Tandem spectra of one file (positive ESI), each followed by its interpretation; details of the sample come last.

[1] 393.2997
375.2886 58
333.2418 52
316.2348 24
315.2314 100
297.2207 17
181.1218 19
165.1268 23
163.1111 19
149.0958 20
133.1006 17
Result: The ion is C24H41O4+. (p = 0.97). Eluted at 874 s.
Peaks: 375.2886: C24H39O3+ loss of H2O; 333.2418: C21H33O3+ loss of C3H8O; 315.2314: C21H31O2+ loss of C3H10O2; 297.2207: C21H29O+ loss of C3H12O3; 181.1218: C11H17O2+; 165.1268: C11H17O+; 163.1111: C11H15O+; 149.0958: C10H13O+; 133.1006: C10H13+

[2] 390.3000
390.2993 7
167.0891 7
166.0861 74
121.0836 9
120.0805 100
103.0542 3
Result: [M+H]+, C24H39NO3, C(CCCCCCCCC)CCCCC(=O)NC(Cc1ccccc1)C(=O)O, Phe-C15:0 [level 2] The spectrum does not place double bonds or branches. Eluted at 855 s.
Peaks: 390.2993: C24H40NO3+ (precursor); 166.0861: C9H12NO2+; 120.0805: C8H10N+; 103.0542: C8H7+

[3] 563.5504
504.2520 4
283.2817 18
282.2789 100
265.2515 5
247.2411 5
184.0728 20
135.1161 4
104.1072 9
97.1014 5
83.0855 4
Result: The ion is C36H71N2O2+. (p = 0.96). Eluted at 846 s.
Peaks: 282.2789: C18H36NO+; 265.2515: C18H33O+; 247.2411: C18H31+; 135.1161: C10H15+; 104.1072: C5H14NO+; 97.1014: C7H13+

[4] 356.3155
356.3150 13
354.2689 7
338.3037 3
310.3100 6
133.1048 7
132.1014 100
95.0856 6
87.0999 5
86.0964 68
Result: [M+H]+ of C21H41NO3; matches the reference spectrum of C(C(C)C)C(NC(=O)CCCCCCCCCCCCCC)C(=O)O. Chain, branch and double-bond positions are not determined. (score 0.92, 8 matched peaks). Eluted at 852 s.
Peaks: 356.3150: C21H42NO3+ (precursor); 132.1014: C6H14NO2+; 95.0856: C7H11+; 86.0964: C5H12N+

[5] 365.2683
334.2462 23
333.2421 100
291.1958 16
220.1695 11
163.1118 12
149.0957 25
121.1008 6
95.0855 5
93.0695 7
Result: Likely formula C22H36O4 ([M+H]+, ion C22H37O4+). (p = 0.90). Eluted at 857 s.
Ranked candidates for C22H36O4 [M+H]+: COC1(OC)CCC2(C)C3CCC4(C)C(=O)CCC4(O)C3CCC2(C)C1, p=0.17; dimethyl (5E,8E,11E)-icosa-5,8,11-trienedioate, COC(=O)CCCC=CCC=CCC=CCCCCCCCC(=O)OC, p=0.05; methyl 18-methoxy-11-oxoicosa-12,14,16-trienoate, CCC(C=CC=CC=CC(=O)CCCCCCCCCC(=O)OC)OC, p=0.03; not listed, p=0.75
Peaks: 333.2421: C21H33O3+ loss of CH4O; 291.1958: C18H27O3+ loss of C4H10O; 163.1118: C11H15O+; 149.0957: C10H13O+; 121.1008: C9H13+; 95.0855: C7H11+; 93.0695: C7H9+

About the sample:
Sample origin: Pseudoceratina (sponge)
Sample metadata: extract: dichloromethane-methanol (1:1); material: frozen sponge tissue; method: C18 reversed phase, positive ESI, Bruker ImpactII Qq-TOF
Project: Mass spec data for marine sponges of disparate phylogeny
